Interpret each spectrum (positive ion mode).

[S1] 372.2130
63.975 / 3,
70.066 / 15 "C4H8N+",
84.081 / 27 "C5H10N+",
86.097 / 5 "C5H12N+",
95.061 / 6 "C5H7N2+",
110.071 / 40 "C5H8N3+",
116.071 / 8 "C5H10NO2+",
128.107 / 18 "C7H14NO+",
130.087 / 5 "C6H12NO2+",
156.077 / 20 "C6H10N3O2+",
159.858 / 3,
326.207 / 26 "C16H28N3O4+",
372.213 / 100 "precursor"
ID: Ion formula C17H30N3O6+; adduct and structure open. Class: Carboxylic acids and derivatives. Estimated probability 0.95. Eluted at 37 s.

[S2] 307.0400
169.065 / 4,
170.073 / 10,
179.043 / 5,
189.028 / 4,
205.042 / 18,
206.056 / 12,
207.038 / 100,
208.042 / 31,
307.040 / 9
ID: Unassigned. Eluted at 37 s.

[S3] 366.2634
57.034 / 12 "C3H5O+",
58.066 / 100 "C3H8N+",
59.050 / 89 "C3H7O+",
84.081 / 13 "C5H10N+",
91.054 / 12 "C7H7+",
98.096 / 13 "C6H12N+",
105.070 / 15 "C8H9+",
138.055 / 13 "C7H8NO2+",
243.175 / 15,
272.172 / 13,
301.179 / 24,
312.233 / 22 "C21H30NO+",
330.243 / 30 "C21H32NO2+",
348.254 / 42 "C21H34NO3+"
ID: Ion C21H36NO4+, likely [M+H]+ of C21H35NO4; structure open. Estimated probability 0.76. Eluted at 193 s.
Structure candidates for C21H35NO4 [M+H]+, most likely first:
CCCCCC(O)C=CC1C(O)CC2CC(=COCC(=O)N(C)C)CC21, p=0.09
C=CCN(CC=C)C(=O)CC1C(O)CCC2C(C)(CO)C(O)CCC12C, p=0.05
something else, p=0.86

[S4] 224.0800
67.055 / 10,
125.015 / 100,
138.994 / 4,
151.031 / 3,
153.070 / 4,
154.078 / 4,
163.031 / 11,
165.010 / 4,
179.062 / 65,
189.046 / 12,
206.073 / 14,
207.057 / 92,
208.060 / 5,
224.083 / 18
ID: No confident match or formula. Eluted at 144 s.

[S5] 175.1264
60.056 / 8,
70.065 / 9 "C4H8N+",
75.027 / 100 "C3H7S+",
84.081 / 3,
116.071 / 3,
125.003 / 2,
130.032 / 2,
151.938 / 3,
158.059 / 2,
175.127 / 23 "precursor"
ID: Ion C8H19N2S+, likely [M+H]+ of C8H18N2S; structure open. Estimated probability 0.95. Eluted at 60 s.

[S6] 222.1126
55.055 / 9 "C4H7+",
70.065 / 20 "C4H8N+",
72.081 / 9 "C4H10N+",
101.060 / 17 "C5H9O2+",
107.049 / 100 "C7H7O+",
116.071 / 75 "C5H10NO2+",
133.032 / 13,
136.062 / 19,
175.086 / 10,
176.071 / 31 "C10H10NO2+",
176.108 / 12,
194.080 / 13 "C10H12NO3+",
205.098 / 18,
222.115 / 45
ID: Ion C12H16NO3+, likely [M+H]+ of C12H15NO3; structure open. Estimated probability 0.93. Eluted at 26 s.

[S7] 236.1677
55.055 / 7 "C4H7+",
57.070 / 3 "C4H9+",
69.070 / 10 "C5H9+",
81.000 / 3 "CH5O2S+",
83.086 / 24 "C6H11+",
84.081 / 2 "C5H10N+",
93.069 / 1 "C7H9+",
97.101 / 12 "C7H13+",
123.080 / 1 "C8H11O+",
133.066 / 1,
133.076 / 5,
181.980 / 1,
219.136 / 1,
236.167 / 100 "precursor"
ID: Ion formula C11H26NO2S+; adduct and structure open. Estimated probability 0.93. Eluted at 166 s.

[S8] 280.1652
56.050 / 2,
70.065 / 3,
84.081 / 100 "C5H10N+",
85.084 / 2,
120.081 / 2,
128.071 / 2,
132.081 / 6 "C9H10N+",
143.118 / 13 "C7H15N2O+",
176.071 / 36 "C10H10NO2+",
177.074 / 2,
235.107 / 14 "C12H15N2O3+",
262.155 / 3,
280.165 / 12 "precursor"
ID: Ion formula C14H22N3O3+; adduct and structure open. Estimated probability 0.98. Eluted at 32 s.

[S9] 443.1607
57.070 / 16 "C4H9+",
84.081 / 7 "C5H10N+",
85.065 / 6 "C5H9O+",
86.096 / 8 "C5H12N+",
99.055 / 7 "C4H7N2O+",
114.037 / 9 "C5H8NS+",
142.087 / 12 "C7H12NO2+",
159.059 / 17 "C6H11N2OS+",
184.097 / 9 "C9H14NO3+",
243.115 / 11 "C11H19N2O2S+",
261.127 / 43 "C11H21N2O3S+",
345.184 / 100 "C16H29N2O4S+",
346.188 / 10,
359.104 / 7 "C11H24N2O7PS+"
ID: Ion C16H32N2O8PS+, likely [M+H]+ of C16H31N2O8PS; structure open. Class: Carboxylic acids and derivatives. Estimated probability 0.92. Eluted at 194 s.

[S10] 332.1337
83.049 / 64 "C5H7O+",
84.044 / 25 "C4H6NO+",
84.081 / 23 "C5H10N+",
85.028 / 67 "C4H5O2+",
110.060 / 42 "C6H8NO+",
111.044 / 100 "C6H7O2+",
126.055 / 27 "C6H8NO2+",
128.070 / 61 "C6H10NO2+",
144.065 / 57 "C6H10NO3+",
254.102 / 45 "C12H16NO5+",
272.112 / 70 "C12H18NO6+",
314.123 / 25 "C14H20NO7+",
314.161 / 45,
332.133 / 81 "precursor"
ID: Ion formula C14H22NO8+; adduct and structure open. Estimated probability 0.99. Eluted at 173 s.

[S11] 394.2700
84.081 / 4 "C5H10N+",
86.060 / 9 "C4H8NO+",
93.070 / 15 "C7H9+",
98.060 / 37 "C5H8NO+",
121.101 / 63 "C9H13+",
124.076 / 27 "C7H10NO+",
136.076 / 10 "C8H10NO+",
150.091 / 38 "C9H12NO+",
206.154 / 100 "C13H20NO+",
209.128 / 9 "C11H17N2O2+",
235.144 / 19 "C13H19N2O2+",
291.206 / 22 "C17H27N2O2+",
334.200 / 6 "C19H28NO4+",
376.259 / 29 "C21H34N3O3+"
ID: Best ion formula, uncertain: C21H36N3O4+. Estimated probability 0.80. Eluted at 168 s.

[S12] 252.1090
55.054 / 2,
99.044 / 5 "C5H7O2+",
101.060 / 4,
117.054 / 13 "C5H9O3+ (piece *C1CC(O)C(CO)O1)",
136.062 / 100 "C5H6N5+ protonated adenine",
152.070 / 7,
161.071 / 3,
172.039 / 2,
207.076 / 3
ID: Neutral formula C10H13N5O3 ([M+H]+); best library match Deoxyadenosine, SMILES Nc1ncnc2c1ncn2C1CC(O)C(CO)O1. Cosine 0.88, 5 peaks. Eluted at 23 s.

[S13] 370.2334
70.065 / 2 "C4H8N+",
83.060 / 2 "C4H7N2+",
84.081 / 4 "C5H10N+",
86.096 / 2,
95.060 / 8 "C5H7N2+",
110.071 / 50 "C5H8N3+",
112.087 / 4 "C5H10N3+",
156.077 / 21 "C6H10N3O2+",
160.111 / 1,
213.256 / 1,
281.790 / 1,
324.227 / 20 "C17H30N3O3+",
370.233 / 100 "precursor"
ID: Best ion formula, uncertain: C18H32N3O5+. Class: Carboxylic acids and derivatives. Estimated probability 0.84. Eluted at 154 s.

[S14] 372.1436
60.081 / 24 "C3H10N+",
70.065 / 3,
84.081 / 27 "C5H10N+",
86.096 / 19 "C5H12N+",
123.080 / 4,
130.086 / 5 "C6H12NO2+",
258.720 / 3,
267.065 / 7 "C16H11O4+",
295.059 / 61 "C17H11O5+",
309.218 / 4,
313.070 / 100 "C17H13O6+",
314.074 / 6,
327.226 / 4,
372.145 / 30 "precursor"
ID: Formula C20H21NO6 ([M+H]+), rings plus double bonds: 11. No structure assigned. Eluted at 174 s.

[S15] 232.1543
60.081 / 7 "C3H10N+",
69.070 / 5 "C5H9+",
72.081 / 3,
74.060 / 17 "C3H8NO+",
84.081 / 2,
85.028 / 66 "C4H5O2+",
86.096 / 100 "C5H12N+",
87.100 / 11,
132.102 / 3,
172.134 / 3,
173.081 / 11 "C8H13O4+",
187.144 / 3,
188.118 / 2,
232.154 / 25 "precursor"
ID: Level 3: CAR 4:0 | C11H21NO4 | [M+H]+. Eluted at 39 s.

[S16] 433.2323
70.065 / 30 "C4H8N+",
72.081 / 100 "C4H10N+",
84.081 / 17 "C5H10N+",
86.096 / 12 "C5H12N+",
149.060 / 53 "C9H9O2+",
191.069 / 13 "C11H11O3+",
217.086 / 4,
250.143 / 6 "C14H20NO3+",
285.114 / 11 "C20H15NO+•",
327.123 / 4,
398.197 / 14 "C23H28NO5+",
415.223 / 6 "C23H31N2O5+",
416.209 / 5,
433.232 / 99 "precursor"
ID: Ion formula C23H33N2O6+; adduct and structure open. Estimated probability 0.99. Eluted at 142 s.

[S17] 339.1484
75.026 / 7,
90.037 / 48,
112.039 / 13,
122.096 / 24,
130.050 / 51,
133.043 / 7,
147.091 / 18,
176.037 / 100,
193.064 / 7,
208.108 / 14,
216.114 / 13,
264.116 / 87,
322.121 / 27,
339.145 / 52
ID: Unknown. Eluted at 165 s.

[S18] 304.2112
55.055 / 7 "C4H7+",
84.081 / 18 "C5H10N+",
88.021 / 4,
100.075 / 15 "C5H10NO+",
101.059 / 11 "C5H9O2+",
112.076 / 18 "C6H10NO+",
130.086 / 14 "C6H12NO2+",
151.111 / 9 "C10H15O+",
162.055 / 20,
163.058 / 11,
168.138 / 7 "C10H18NO+",
250.180 / 13 "C15H24NO2+",
286.201 / 32 "C15H28NO4+",
304.211 / 100 "precursor"
ID: Ion C15H30NO5+, likely [M+H]+ of C15H29NO5; structure open. Estimated probability 0.94. Eluted at 162 s.

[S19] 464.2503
70.065 / 15 "C4H8N+",
72.081 / 15 "C4H10N+",
84.081 / 14 "C5H10N+",
86.096 / 100 "C5H12N+",
120.081 / 71 "C8H10N+",
130.064 / 12 "C9H8N+",
140.068 / 28,
143.117 / 8,
203.139 / 7 "C9H19N2O3+",
217.097 / 16 "C12H13N2O2+",
234.124 / 65 "C12H16N3O2+",
262.117 / 8 "C13H16N3O3+",
332.172 / 12 "C16H22N5O3+",
375.204 / 12
ID: Ion C22H34N5O6+, likely [M+H]+ of C22H33N5O6; structure open. Class: Polypeptides. Estimated probability 0.94. Eluted at 170 s.
Structure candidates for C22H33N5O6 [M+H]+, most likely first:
CC(C)CC(NC(=O)C(Cc1ccccc1)NC(=O)C(N)CC(N)=O)C(=O)NC(C)C(=O)O (in silico), p=0.12
CCC(C)C(NC(=O)C(Cc1ccccc1)NC(=O)C(N)CC(N)=O)C(=O)NC(C)C(=O)O (in silico), p=0.06
something else, p=0.82

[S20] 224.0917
55.055 / 16 "C4H7+",
70.065 / 3 "C4H8N+",
83.049 / 8 "C5H7O+",
84.081 / 6 "C5H10N+",
87.044 / 6 "C4H7O2+",
101.060 / 31 "C5H9O2+",
123.055 / 13,
124.039 / 21 "C6H6NO2+",
124.076 / 6 "C7H10NO+",
138.055 / 6 "C7H8NO2+",
164.070 / 10 "C9H10NO2+",
178.086 / 6 "C10H12NO2+",
206.081 / 7 "C11H12NO3+",
224.092 / 100 "precursor"
ID: Ion formula C11H14NO4+; adduct and structure open. Estimated probability 0.97. Eluted at 21 s.

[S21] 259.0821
70.065 / 1,
84.081 / 1,
88.978 / 1,
129.101 / 1,
170.071 / 4 "C10H8N3+",
179.847 / 1,
188.081 / 15 "C10H10N3O+",
214.061 / 1 "C11H8N3O2+",
214.125 / 5,
216.077 / 2 "C11H10N3O2+",
232.071 / 16 "C11H10N3O3+",
259.082 / 100 "precursor"
ID: Ion C12H11N4O3+, likely [M+H]+ of C12H10N4O3; structure open. Class: Pteridines and derivatives. Estimated probability 0.96. Eluted at 142 s.
Structure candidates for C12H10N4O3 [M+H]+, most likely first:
8-methoxy-7-methyl-1H-benzo[g]pteridine-2,4-dione, COc1cc2nc3[nH]c(=O)[nH]c(=O)c3nc2cc1C, p=0.09
11-hydroxylumichrome, Cc1cc2nc3[nH]c(=O)[nH]c(=O)c3nc2cc1CO, p=0.07
something else, p=0.84

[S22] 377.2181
274.191 / 36 "C16H24N3O+",
275.194 / 3,
289.202 / 100 "C16H25N4O+",
290.207 / 8,
291.217 / 5 "C16H27N4O+",
313.201 / 4 "C18H25N4O+",
315.218 / 4 "C18H27N4O+",
331.212 / 30 "C18H27N4O2+",
332.215 / 3,
333.228 / 3,
335.207 / 28 "C17H27N4O3+",
336.210 / 2,
359.208 / 7 "C19H27N4O3+",
377.218 / 93 "precursor"
ID: Formula only (level 4): C19H28N4O4, [M+H]+. Eluted at 173 s.

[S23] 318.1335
70.969 / 4,
84.081 / 6 "C5H10N+",
86.097 / 4 "C5H12N+",
107.049 / 6 "C7H7O+",
109.063 / 3,
120.081 / 4,
132.029 / 4 "C4H6NO4+",
152.070 / 14 "C8H10NO2+",
220.179 / 3,
272.128 / 7 "C16H18NO3+",
300.122 / 100 "C17H18NO4+",
301.126 / 12,
308.292 / 4,
318.132 / 46 "precursor"
ID: Ion C17H20NO5+, likely [M+H]+ of C17H19NO5; structure open. Estimated probability 0.90. Eluted at 131 s.

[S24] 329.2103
81.070 / 13 "C6H9+",
95.085 / 11 "C7H11+",
105.070 / 11 "C8H9+",
131.085 / 11 "C10H11+",
133.101 / 10 "C10H13+",
145.101 / 20 "C11H13+",
147.117 / 15 "C11H15+",
159.117 / 30 "C12H15+",
173.132 / 18 "C13H17+",
251.179 / 11,
253.195 / 18,
265.194 / 18 "C20H25+",
311.200 / 46 "C21H27O2+",
329.210 / 100 "precursor"
ID: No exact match. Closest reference: Gitoxigenin, CC12CCC(O)CC1CCC1C2CCC2(C)C(C3=CC(=O)OC3)C(O)CC12O ([M+H-H2O]+ 373.2373), shifted by -44.0262 (-C2H4O). Ion formula C21H29O3+. The link is tentative. Eluted at 205 s.

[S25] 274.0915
60.045 / 22 "C2H6NO+",
70.065 / 17 "C4H8N+",
84.081 / 29 "C5H10N+",
121.028 / 100 "C7H5O2+",
138.055 / 14 "C7H8NO2+",
150.055 / 16 "C8H8NO2+",
151.039 / 21 "C8H7O3+",
167.034 / 39 "C8H7O4+",
172.060 / 12 "C7H10NO4+",
179.034 / 17 "C9H7O4+",
196.060 / 17 "C9H10NO4+",
197.044 / 33 "C9H9O5+",
214.071 / 12 "C9H12NO5+",
274.094 / 25 "precursor"
ID: Ion formula C11H16NO7+; adduct and structure open. Class: Organooxygen compounds. Estimated probability 0.99. Eluted at 20 s.

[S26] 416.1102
86.096 / 5 "C5H12N+",
121.101 / 5 "C9H13+",
125.015 / 43 "C7H6Cl+",
130.087 / 5 "C6H12NO2+",
138.010 / 23 "C7H5ClN+",
179.062 / 29 "C11H12Cl+",
186.091 / 28 "C12H12NO+",
187.099 / 25 "C12H13NO+•",
194.073 / 44 "C11H13ClN+",
204.057 / 7 "C12H11ClN+",
207.057 / 46 "C12H12ClO+",
222.068 / 100 "C12H13ClNO+",
240.079 / 40 "C12H15ClNO2+",
375.215 / 8
ID: Ion C18H23ClNO8+, likely [M+H]+ of C18H22ClNO8; structure open. Estimated probability 0.93. Eluted at 209 s.
Structure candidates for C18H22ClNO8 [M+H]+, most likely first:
O=C(O)C1OC(ONC2(c3ccccc3Cl)CCCCC2=O)C(O)C(O)C1O (in silico), p=0.22
something else, p=0.78

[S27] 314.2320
73.028 / 7 "C3H5O2+",
93.070 / 5 "C7H9+",
107.085 / 5 "C8H11+",
111.055 / 8,
133.101 / 7 "C10H13+",
147.117 / 5 "C11H15+",
149.096 / 10 "C10H13O+",
151.111 / 9 "C10H15O+",
157.060 / 7,
167.106 / 13 "C10H15O2+",
175.112 / 6,
237.148 / 21 "C14H21O3+",
255.159 / 79 "C14H23O4+",
314.232 / 100 "precursor"
ID: Ion C17H32NO4+, likely [M]+ of C17H32NO4; structure open. Estimated probability 0.95. Eluted at 135 s.

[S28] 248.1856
56.050 / 11 "C3H6N+",
67.055 / 9 "C5H7+",
74.060 / 42 "C3H8NO+",
81.070 / 6 "C6H9+",
84.081 / 12 "C5H10N+",
84.960 / 8,
86.096 / 8 "C5H12N+",
95.086 / 8 "C7H11+",
177.128 / 6 "C12H17O+",
194.154 / 6 "C12H20NO+",
202.087 / 10,
212.164 / 50 "C12H22NO2+",
230.175 / 73 "C12H24NO3+",
248.186 / 100 "precursor"
ID: Ion C12H26NO4+, likely [M+H]+ of C12H25NO4; structure open. Estimated probability 0.85. Eluted at 130 s.

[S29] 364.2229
51.013 / 5,
55.940 / 5,
84.081 / 12 "C5H10N+",
94.065 / 5 "C6H8N+",
121.101 / 23 "C9H13+",
135.091 / 8 "C8H11N2+",
156.077 / 23 "C6H10N3O2+",
167.107 / 53 "C10H15O2+",
274.148 / 6,
311.228 / 6,
318.217 / 14 "C18H28N3O2+",
346.131 / 7,
364.224 / 100 "precursor"
ID: Best ion formula, uncertain: C19H30N3O4+. Estimated probability 0.63. Eluted at 41 s.

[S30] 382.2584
70.065 / 3 "C4H8N+",
91.054 / 6 "C7H7+",
94.065 / 5 "C6H8N+",
105.070 / 4 "C8H9+",
121.065 / 3 "C8H9O+",
208.169 / 3 "C13H22NO+",
212.164 / 3 "C12H22NO2+",
230.175 / 8 "C12H24NO3+",
244.191 / 9 "C13H26NO3+",
310.216 / 2 "C21H28NO+",
328.228 / 5 "C21H30NO2+",
346.237 / 8 "C21H32NO3+",
364.248 / 15 "C21H34NO4+",
382.259 / 100 "precursor"
ID: Ion C21H36NO5+, likely [M+H]+ of C21H35NO5; structure open. Estimated probability 0.98. Eluted at 162 s.

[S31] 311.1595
60.045 / 2 "C2H6NO+",
70.065 / 7 "C4H8N+",
84.081 / 27 "C5H10N+",
86.096 / 7 "C5H12N+",
110.097 / 1 "C7H12N+",
123.078 / 2,
126.091 / 3 "C7H12NO+",
130.086 / 14 "C6H12NO2+",
140.071 / 24 "C7H10NO2+",
154.086 / 2 "C8H12NO2+",
172.095 / 2,
267.169 / 2 "C14H23N2O3+",
269.149 / 3 "C13H21N2O4+",
311.159 / 100 "precursor"
ID: Best ion formula, uncertain: C15H23N2O5+. Estimated probability 0.72. Eluted at 54 s.

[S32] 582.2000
144.066 / 1,
174.113 / 9 "C8H16NO3+",
217.069 / 3,
226.068 / 12 "C8H13NNaO5+",
379.121 / 69 "C13H24NaO11+",
380.125 / 2,
388.123 / 2,
582.200 / 100 "precursor"
ID: Ion C21H37NNaO16+, likely [M+Na]+ of C21H37NO16; structure open. Class: Organooxygen compounds. Estimated probability 0.98. Eluted at 18 s.

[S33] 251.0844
55.018 / 10 "C3H3O+",
104.016 / 11 "C3H6NOS+",
138.091 / 2,
148.075 / 18 "C9H10NO+",
163.086 / 4 "C9H11N2O+",
164.056 / 3,
180.047 / 5 "C9H10NOS+",
197.074 / 67 "C9H13N2OS+",
198.076 / 3,
205.079 / 9 "C11H13N2S+",
251.085 / 100 "precursor"
ID: Ion C12H15N2O2S+, likely [M+H]+ of C12H14N2O2S; structure open. Estimated probability 0.72. Eluted at 147 s.

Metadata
Species: Mus musculus
Mass spectrometer: Q Exactive
Run details: sleep: ad libitum; material: stool; strain: C57BL/6N; method: C18 reverse phase, positive mode, Q Exactive; latitude and longitude as deposited: 42.06 N, 87.67 W; treatment: MV; time: surgery; extract: methanol-water (1:1)
Study: ONR Primary - Stool
Keywords: sleep, GNPS, ONR, Stool, Metabolomics
